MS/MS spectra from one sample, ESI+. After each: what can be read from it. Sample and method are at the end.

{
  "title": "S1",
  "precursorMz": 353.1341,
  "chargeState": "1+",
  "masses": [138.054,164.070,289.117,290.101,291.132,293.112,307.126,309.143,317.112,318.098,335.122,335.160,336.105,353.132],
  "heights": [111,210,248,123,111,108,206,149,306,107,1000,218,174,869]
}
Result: Best ion formula, uncertain: C16H21N2O7+. Retention 2.2 min.
Annotated peaks: 353.132: C16H21N2O7+ precursor | 335.122: C16H19N2O6+ (H2O lost) | 317.112: C16H17N2O5+ (2 H2O lost) | 293.112: C14H17N2O5+ (C2H4O2 lost) | 290.101: C15H16NO5+ (CH5NO2 lost) | 289.117: C15H17N2O4+ (CH2O2 + H2O lost) | 164.070: C9H10NO2+ | 138.054: C7H8NO2+

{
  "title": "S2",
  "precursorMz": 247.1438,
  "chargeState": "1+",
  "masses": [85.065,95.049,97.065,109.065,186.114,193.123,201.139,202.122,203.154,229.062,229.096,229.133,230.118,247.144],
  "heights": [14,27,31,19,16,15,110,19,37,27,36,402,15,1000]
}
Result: Ion formula C14H19N2O2+; adduct and structure open. Retention 3.3 min.
Annotated peaks: 247.144: C14H19N2O2+ precursor | 229.133: C14H17N2O+ (H2O lost) | 203.154: C13H19N2+ (CO2 lost) | 202.122: C13H16NO+ (CH3NO lost) | 201.139: C13H17N2+ (CH2O2 lost) | 109.065: C7H9O+ | 97.065: C6H9O+ | 95.049: C6H7O+

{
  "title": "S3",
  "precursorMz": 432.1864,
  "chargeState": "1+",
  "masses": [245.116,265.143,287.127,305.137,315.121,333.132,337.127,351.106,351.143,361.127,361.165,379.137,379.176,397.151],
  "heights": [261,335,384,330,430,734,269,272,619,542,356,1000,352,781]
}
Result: Ion C19H30NO10+, likely [M+NH4]+ of C19H26O10; structure open. Retention 4.1 min.
Annotated peaks: 379.137: C19H23O8+ (2 H2O + NH3 lost) | 361.127: C19H21O7+ (H9NO3 lost) | 351.143: C18H23O7+ (CH7NO3 lost) | 351.106: C17H19O8+ (C2H11NO2 lost) | 337.127: C17H21O7+ (C2H9NO3 lost) | 333.132: C18H21O6+ (CH9NO4 lost) | 315.121: C18H19O5+ | 305.137: C17H21O5+ | 287.127: C17H19O4+ | 265.143: C15H21O4+
